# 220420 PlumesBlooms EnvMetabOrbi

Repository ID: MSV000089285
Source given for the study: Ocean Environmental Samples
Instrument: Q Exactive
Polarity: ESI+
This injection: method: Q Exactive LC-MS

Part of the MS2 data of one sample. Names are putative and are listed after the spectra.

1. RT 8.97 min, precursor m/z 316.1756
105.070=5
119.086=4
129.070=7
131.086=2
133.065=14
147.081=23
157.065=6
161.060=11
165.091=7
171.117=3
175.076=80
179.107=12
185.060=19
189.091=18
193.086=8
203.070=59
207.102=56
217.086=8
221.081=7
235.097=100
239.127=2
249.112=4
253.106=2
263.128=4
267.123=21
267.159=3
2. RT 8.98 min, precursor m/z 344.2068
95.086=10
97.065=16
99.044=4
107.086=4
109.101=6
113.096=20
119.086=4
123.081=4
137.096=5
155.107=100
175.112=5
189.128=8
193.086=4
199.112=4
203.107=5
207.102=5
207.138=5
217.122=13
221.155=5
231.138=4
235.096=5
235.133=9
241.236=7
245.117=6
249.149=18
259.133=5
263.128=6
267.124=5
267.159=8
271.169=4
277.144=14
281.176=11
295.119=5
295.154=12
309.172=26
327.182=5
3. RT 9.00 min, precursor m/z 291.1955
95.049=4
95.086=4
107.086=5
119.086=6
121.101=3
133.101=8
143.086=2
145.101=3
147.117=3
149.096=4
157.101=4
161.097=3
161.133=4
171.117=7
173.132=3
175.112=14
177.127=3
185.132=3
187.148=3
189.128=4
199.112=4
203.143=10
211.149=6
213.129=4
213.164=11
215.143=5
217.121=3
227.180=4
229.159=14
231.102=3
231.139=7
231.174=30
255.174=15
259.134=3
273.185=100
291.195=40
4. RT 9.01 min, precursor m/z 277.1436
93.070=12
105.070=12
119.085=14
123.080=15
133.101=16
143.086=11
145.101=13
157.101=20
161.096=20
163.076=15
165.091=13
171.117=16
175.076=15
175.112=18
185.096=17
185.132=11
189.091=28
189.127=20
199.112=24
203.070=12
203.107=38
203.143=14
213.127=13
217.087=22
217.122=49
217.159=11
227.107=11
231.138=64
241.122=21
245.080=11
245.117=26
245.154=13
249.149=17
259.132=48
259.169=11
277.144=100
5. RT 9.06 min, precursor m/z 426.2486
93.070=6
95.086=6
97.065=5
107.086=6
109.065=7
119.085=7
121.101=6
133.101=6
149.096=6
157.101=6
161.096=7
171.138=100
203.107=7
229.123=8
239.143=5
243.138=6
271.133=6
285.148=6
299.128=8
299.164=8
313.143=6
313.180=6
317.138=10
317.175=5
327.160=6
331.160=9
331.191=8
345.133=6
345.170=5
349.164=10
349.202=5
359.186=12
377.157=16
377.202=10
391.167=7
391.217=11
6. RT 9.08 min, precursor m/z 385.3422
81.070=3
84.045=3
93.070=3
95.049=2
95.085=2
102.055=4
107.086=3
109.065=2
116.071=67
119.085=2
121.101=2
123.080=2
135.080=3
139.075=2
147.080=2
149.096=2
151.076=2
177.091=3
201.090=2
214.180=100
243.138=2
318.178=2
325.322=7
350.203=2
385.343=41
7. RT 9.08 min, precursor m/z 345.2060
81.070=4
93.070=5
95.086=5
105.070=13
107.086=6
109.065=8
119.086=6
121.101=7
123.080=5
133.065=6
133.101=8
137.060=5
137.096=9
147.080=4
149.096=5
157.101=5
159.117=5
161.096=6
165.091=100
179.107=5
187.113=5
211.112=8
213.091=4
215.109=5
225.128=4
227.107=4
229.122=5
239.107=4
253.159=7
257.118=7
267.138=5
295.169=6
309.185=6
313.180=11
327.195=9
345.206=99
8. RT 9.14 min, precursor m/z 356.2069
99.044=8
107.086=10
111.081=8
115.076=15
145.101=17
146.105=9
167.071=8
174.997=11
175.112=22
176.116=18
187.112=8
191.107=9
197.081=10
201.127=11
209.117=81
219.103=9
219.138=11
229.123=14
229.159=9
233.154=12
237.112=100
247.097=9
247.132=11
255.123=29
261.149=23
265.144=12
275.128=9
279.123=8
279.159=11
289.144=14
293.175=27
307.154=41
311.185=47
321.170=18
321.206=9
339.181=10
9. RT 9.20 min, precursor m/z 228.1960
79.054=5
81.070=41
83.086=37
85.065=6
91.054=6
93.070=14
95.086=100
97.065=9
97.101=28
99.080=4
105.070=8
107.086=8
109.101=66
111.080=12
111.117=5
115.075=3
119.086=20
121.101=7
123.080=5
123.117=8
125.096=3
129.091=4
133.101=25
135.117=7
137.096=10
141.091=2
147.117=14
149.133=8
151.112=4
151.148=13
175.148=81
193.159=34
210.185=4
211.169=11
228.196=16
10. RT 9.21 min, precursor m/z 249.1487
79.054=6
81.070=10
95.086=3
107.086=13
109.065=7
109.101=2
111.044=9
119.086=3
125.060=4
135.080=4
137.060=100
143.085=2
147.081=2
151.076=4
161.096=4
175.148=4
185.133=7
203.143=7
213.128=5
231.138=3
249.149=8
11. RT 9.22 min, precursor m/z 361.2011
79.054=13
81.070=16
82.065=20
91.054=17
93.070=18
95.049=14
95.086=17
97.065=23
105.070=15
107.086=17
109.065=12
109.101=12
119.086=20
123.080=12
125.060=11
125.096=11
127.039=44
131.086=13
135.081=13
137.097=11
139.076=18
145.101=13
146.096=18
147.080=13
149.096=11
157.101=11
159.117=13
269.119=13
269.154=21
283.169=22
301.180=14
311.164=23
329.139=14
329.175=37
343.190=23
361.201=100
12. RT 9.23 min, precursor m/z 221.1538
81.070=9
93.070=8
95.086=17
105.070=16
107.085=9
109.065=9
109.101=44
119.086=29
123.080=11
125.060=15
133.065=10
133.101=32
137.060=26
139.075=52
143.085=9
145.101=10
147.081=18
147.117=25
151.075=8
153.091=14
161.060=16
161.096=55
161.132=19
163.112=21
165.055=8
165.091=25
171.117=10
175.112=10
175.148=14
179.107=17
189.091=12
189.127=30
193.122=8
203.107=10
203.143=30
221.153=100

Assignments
1 (316.1756): Likely formula C15H22O6 ([M+NH4]+, ion C15H26NO6+).
Peak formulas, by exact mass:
105.070: C8H9+
119.086: C9H11+ (loss of C6H15NO6)
129.070: C10H9+ (loss of C5H17NO6)
133.065: C9H9O+ (loss of C6H17NO5)
147.081: C10H11O+ (loss of C5H15NO5)
157.065: C11H9O+ (loss of C4H17NO5)
161.060: C10H9O2+ (loss of C5H17NO4)
165.091: C10H13O2+ (loss of C5H13NO4)
179.107: C11H15O2+ (loss of C4H11NO4)
185.060: C12H9O2+ (loss of C3H17NO4)
189.091: C12H13O2+ (loss of C3H13NO4)
203.070: C12H11O3+ (loss of C3H15NO3)
207.102: C12H15O3+ (loss of C3H11NO3)
217.086: C13H13O3+ (loss of C2H13NO3)
221.081: C12H13O4+ (loss of C3H13NO2)
235.097: C13H15O4+ (loss of C2H11NO2)
249.112: C14H17O4+ (loss of CH9NO2)
263.128: C15H19O4+ (loss of 2 H2O + NH3)
267.123: C14H19O5+ (loss of CH7NO)
2 (344.2068): Likely formula C17H26O6 ([M+NH4]+, ion C17H30NO6+).
Peak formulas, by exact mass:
95.086: C7H11+
97.065: C6H9O+
99.044: C5H7O2+
109.101: C8H13+
113.096: C7H13O+
119.086: C9H11+
123.081: C8H11O+
137.096: C9H13O+
155.107: C9H15O2+ (loss of C8H15NO4)
175.112: C12H15O+ (loss of C5H15NO5)
189.128: C13H17O+ (loss of C4H13NO5)
207.138: C13H19O2+ (loss of C4H11NO4)
217.122: C14H17O2+ (loss of C3H13NO4)
231.138: C15H19O2+ (loss of C2H11NO4)
235.133: C14H19O3+ (loss of C3H11NO3)
245.117: C15H17O3+ (loss of C2H13NO3)
249.149: C15H21O3+ (loss of C2H9NO3)
259.133: C16H19O3+ (loss of CH11NO3)
263.128: C15H19O4+ (loss of C2H11NO2)
267.124: C14H19O5+ (loss of C3H11NO)
267.159: C15H23O4+ (loss of C2H7NO2)
277.144: C16H21O4+ (loss of CH9NO2)
281.176: C16H25O4+ (loss of CH5NO2)
295.154: C16H23O5+ (loss of CH7NO)
3 (291.1955): Likely formula C18H26O3 ([M+H]+, ion C18H27O3+).
Peak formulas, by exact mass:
95.086: C7H11+ (loss of C11H16O3)
107.086: C8H11+ (loss of C10H16O3)
119.086: C9H11+ (loss of C9H16O3)
133.101: C10H13+ (loss of C8H14O3)
161.133: C12H17+ (loss of C6H10O3)
171.117: C13H15+ (loss of C5H12O3)
175.112: C12H15O+ (loss of C6H12O2)
203.143: C14H19O+ (loss of C4H8O2)
211.149: C16H19+ (loss of C2H8O3)
213.164: C16H21+ (loss of C2H6O3)
215.143: C15H19O+ (loss of C3H8O2)
227.180: C17H23+ (loss of CH2O2 + H2O)
229.159: C16H21O+ (loss of C2H6O2)
231.174: C16H23O+ (loss of C2H4O2)
255.174: C18H23O+ (loss of 2 H2O)
273.185: C18H25O2+ (loss of H2O)
291.195: C18H27O3+ (precursor)
4 (277.1436): Ion formula C16H21O4+; adduct and structure open.
Peak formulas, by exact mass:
93.070: C7H9+ (loss of C9H12O4)
105.070: C8H9+ (loss of C8H12O4)
119.085: C9H11+ (loss of C7H10O4)
123.080: C8H11O+ (loss of C8H10O3)
133.101: C10H13+ (loss of C6H8O4)
143.086: C11H11+ (loss of C5H10O4)
145.101: C11H13+ (loss of C5H8O4)
157.101: C12H13+ (loss of C4H8O4)
161.096: C11H13O+ (loss of C5H8O3)
163.076: C10H11O2+ (loss of C6H10O2)
165.091: C10H13O2+ (loss of C6H8O2)
171.117: C13H15+ (loss of C3H6O4)
175.076: C11H11O2+ (loss of C5H10O2)
175.112: C12H15O+ (loss of C4H6O3)
185.096: C13H13O+ (loss of C3H8O3)
185.132: C14H17+ (loss of C2H4O4)
189.091: C12H13O2+ (loss of C4H8O2)
189.127: C13H17O+ (loss of C3H4O3)
199.112: C14H15O+ (loss of C2H6O3)
203.070: C12H11O3+ (loss of C4H10O)
203.107: C13H15O2+ (loss of C3H6O2)
203.143: C14H19O+ (loss of C2H2O3)
213.127: C15H17O+ (loss of CH2O2 + H2O)
217.087: C13H13O3+ (loss of C3H8O)
217.122: C14H17O2+ (loss of C2H4O2)
227.107: C15H15O2+ (loss of CH6O2)
231.138: C15H19O2+ (loss of CH2O2)
241.122: C16H17O2+ (loss of 2 H2O)
245.117: C15H17O3+ (loss of CH4O)
249.149: C15H21O3+ (loss of CO)
277.144: C16H21O4+ (precursor)
5 (426.2486): Likely formula C22H32O7 ([M+NH4]+, ion C22H36NO7+).
Peak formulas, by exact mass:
93.070: C7H9+
95.086: C7H11+
97.065: C6H9O+
107.086: C8H11+
109.065: C7H9O+
119.085: C9H11+
121.101: C9H13+
133.101: C10H13+
149.096: C10H13O+
157.101: C12H13+
161.096: C11H13O+
171.138: C10H19O2+
203.107: C13H15O2+
229.123: C15H17O2+ (loss of C7H19NO5)
299.164: C19H23O3+ (loss of C3H13NO4)
313.143: C19H21O4+ (loss of C3H15NO3)
313.180: C20H25O3+ (loss of C2H11NO4)
317.175: C19H25O4+ (loss of C3H11NO3)
327.160: C20H23O4+ (loss of C2H13NO3)
331.191: C20H27O4+ (loss of C2H9NO3)
345.170: C20H25O5+ (loss of C2H11NO2)
349.164: C19H25O6+ (loss of C3H11NO)
349.202: C20H29O5+ (loss of C2H7NO2)
359.186: C21H27O5+ (loss of CH9NO2)
6 (385.3422): Likely formula C22H44N2O3 ([M+H]+, ion C22H45N2O3+).
Peak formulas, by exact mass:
116.071: C5H10NO2+
214.180: C12H24NO2+ (loss of C10H21NO)
325.322: C20H41N2O+ (loss of C2H4O2)
385.343: C22H45N2O3+ (precursor)
7 (345.2060): Ion formula C21H29O4+; adduct and structure open.
Peak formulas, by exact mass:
81.070: C6H9+
93.070: C7H9+
95.086: C7H11+
105.070: C8H9+
107.086: C8H11+
109.065: C7H9O+
119.086: C9H11+
121.101: C9H13+
123.080: C8H11O+
133.065: C9H9O+
133.101: C10H13+
137.060: C8H9O2+
137.096: C9H13O+
147.080: C10H11O+ (loss of C11H18O3)
149.096: C10H13O+ (loss of C11H16O3)
157.101: C12H13+ (loss of C9H16O4)
159.117: C12H15+ (loss of C9H14O4)
161.096: C11H13O+ (loss of C10H16O3)
165.091: C10H13O2+ (loss of C11H16O2)
179.107: C11H15O2+ (loss of C10H14O2)
187.113: C13H15O+ (loss of C8H14O3)
211.112: C15H15O+ (loss of C6H14O3)
213.091: C14H13O2+ (loss of C7H16O2)
225.128: C16H17O+ (loss of C5H12O3)
227.107: C15H15O2+ (loss of C6H14O2)
229.122: C15H17O2+ (loss of C6H12O2)
253.159: C18H21O+ (loss of C3H8O3)
257.118: C16H17O3+ (loss of C5H12O)
267.138: C18H19O2+ (loss of C3H10O2)
295.169: C20H23O2+ (loss of CH6O2)
309.185: C21H25O2+ (loss of 2 H2O)
313.180: C20H25O3+ (loss of CH4O)
327.195: C21H27O3+ (loss of H2O)
345.206: C21H29O4+ (precursor)
8 (356.2069): Likely formula C18H26O6 ([M+NH4]+, ion C18H30NO6+).
Peak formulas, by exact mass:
99.044: C5H7O2+
107.086: C8H11+
111.081: C7H11O+
115.076: C6H11O2+
145.101: C11H13+
167.071: C9H11O3+ (loss of C9H19NO3)
175.112: C12H15O+ (loss of C6H15NO5)
187.112: C13H15O+ (loss of C5H15NO5)
191.107: C12H15O2+ (loss of C6H15NO4)
197.081: C10H13O4+ (loss of C8H17NO2)
209.117: C12H17O3+ (loss of C6H13NO3)
219.138: C14H19O2+ (loss of C4H11NO4)
229.123: C15H17O2+ (loss of C3H13NO4)
229.159: C16H21O+ (loss of C2H9NO5)
233.154: C15H21O2+ (loss of C3H9NO4)
237.112: C13H17O4+ (loss of C5H13NO2)
247.132: C15H19O3+ (loss of C3H11NO3)
255.123: C13H19O5+ (loss of C5H11NO)
261.149: C16H21O3+ (loss of C2H9NO3)
265.144: C15H21O4+ (loss of C3H9NO2)
275.128: C16H19O4+ (loss of C2H11NO2)
279.123: C15H19O5+ (loss of C3H11NO)
279.159: C16H23O4+ (loss of C2H7NO2)
289.144: C17H21O4+ (loss of CH9NO2)
293.175: C17H25O4+ (loss of CH5NO2)
307.154: C17H23O5+ (loss of CH7NO)
311.185: C17H27O5+ (loss of CH3NO)
321.170: C18H25O5+ (loss of H2O + NH3)
339.181: C18H27O6+ (loss of NH3)
9 (228.1960): Ion formula C13H26NO2+; adduct and structure open.
Peak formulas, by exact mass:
79.054: C6H7+ (loss of C7H19NO2)
81.070: C6H9+ (loss of C7H17NO2)
83.086: C6H11+ (loss of C7H15NO2)
85.065: C5H9O+ (loss of C8H17NO)
91.054: C7H7+ (loss of C6H19NO2)
93.070: C7H9+ (loss of C6H17NO2)
95.086: C7H11+ (loss of C6H15NO2)
97.065: C6H9O+ (loss of C7H17NO)
97.101: C7H13+ (loss of C6H13NO2)
105.070: C8H9+ (loss of C5H17NO2)
107.086: C8H11+ (loss of C5H15NO2)
109.101: C8H13+ (loss of C5H13NO2)
111.080: C7H11O+ (loss of C6H15NO)
111.117: C8H15+ (loss of C5H11NO2)
119.086: C9H11+ (loss of C4H15NO2)
121.101: C9H13+ (loss of C4H13NO2)
123.080: C8H11O+ (loss of C5H15NO)
123.117: C9H15+ (loss of C4H11NO2)
133.101: C10H13+ (loss of C3H13NO2)
135.117: C10H15+ (loss of C3H11NO2)
147.117: C11H15+ (loss of C2H11NO2)
149.133: C11H17+ (loss of C2H9NO2)
151.148: C11H19+ (loss of C2H7NO2)
175.148: C13H19+ (loss of 2 H2O + NH3)
193.159: C13H21O+ (loss of H2O + NH3)
211.169: C13H23O2+ (loss of NH3)
228.196: C13H26NO2+ (precursor)
10 (249.1487): Ion formula C15H21O3+; adduct and structure open.
Peak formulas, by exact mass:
79.054: C6H7+ (loss of C9H14O3)
81.070: C6H9+ (loss of C9H12O3)
107.086: C8H11+ (loss of C7H10O3)
109.065: C7H9O+ (loss of C8H12O2)
111.044: C6H7O2+ (loss of C9H14O)
137.060: C8H9O2+ (loss of C7H12O)
161.096: C11H13O+ (loss of C4H8O2)
175.148: C13H19+ (loss of C2H2O3)
185.133: C14H17+ (loss of CH2O2 + H2O)
203.143: C14H19O+ (loss of CH2O2)
213.128: C15H17O+ (loss of 2 H2O)
249.149: C15H21O3+ (precursor)
11 (361.2011): Ion formula C21H29O5+; adduct and structure open.
Peak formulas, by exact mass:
79.054: C6H7+
81.070: C6H9+
91.054: C7H7+
93.070: C7H9+
95.049: C6H7O+
95.086: C7H11+
97.065: C6H9O+
105.070: C8H9+
107.086: C8H11+
109.065: C7H9O+
109.101: C8H13+
119.086: C9H11+
123.080: C8H11O+
125.060: C7H9O2+
125.096: C8H13O+
127.039: C6H7O3+
131.086: C10H11+
135.081: C9H11O+
137.097: C9H13O+
139.076: C8H11O2+
145.101: C11H13+
147.080: C10H11O+
149.096: C10H13O+
157.101: C12H13+
159.117: C12H15+
269.154: C18H21O2+ (loss of C3H8O3)
283.169: C19H23O2+ (loss of C2H6O3)
301.180: C19H25O3+ (loss of C2H4O2)
311.164: C20H23O3+ (loss of CH6O2)
329.175: C20H25O4+ (loss of CH4O)
343.190: C21H27O4+ (loss of H2O)
361.201: C21H29O5+ (precursor)
12 (221.1538): Ion formula C14H21O2+; adduct and structure open.
Peak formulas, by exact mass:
81.070: C6H9+ (loss of C8H12O2)
93.070: C7H9+ (loss of C7H12O2)
95.086: C7H11+ (loss of C7H10O2)
105.070: C8H9+ (loss of C6H12O2)
107.085: C8H11+ (loss of C6H10O2)
109.065: C7H9O+ (loss of C7H12O)
109.101: C8H13+ (loss of C6H8O2)
119.086: C9H11+ (loss of C5H10O2)
123.080: C8H11O+ (loss of C6H10O)
125.060: C7H9O2+ (loss of C7H12)
133.065: C9H9O+ (loss of C5H12O)
133.101: C10H13+ (loss of C4H8O2)
137.060: C8H9O2+ (loss of C6H12)
139.075: C8H11O2+ (loss of C6H10)
143.085: C11H11+ (loss of C3H10O2)
145.101: C11H13+ (loss of C3H8O2)
147.081: C10H11O+ (loss of C4H10O)
147.117: C11H15+ (loss of C3H6O2)
151.075: C9H11O2+ (loss of C5H10)
153.091: C9H13O2+ (loss of C5H8)
161.096: C11H13O+ (loss of C3H8O)
161.132: C12H17+ (loss of C2H4O2)
163.112: C11H15O+ (loss of C3H6O)
165.091: C10H13O2+ (loss of C4H8)
171.117: C13H15+ (loss of CH6O2)
175.112: C12H15O+ (loss of C2H6O)
175.148: C13H19+ (loss of CH2O2)
179.107: C11H15O2+ (loss of C3H6)
189.127: C13H17O+ (loss of CH4O)
193.122: C12H17O2+ (loss of C2H4)
203.143: C14H19O+ (loss of H2O)
221.153: C14H21O2+ (precursor)
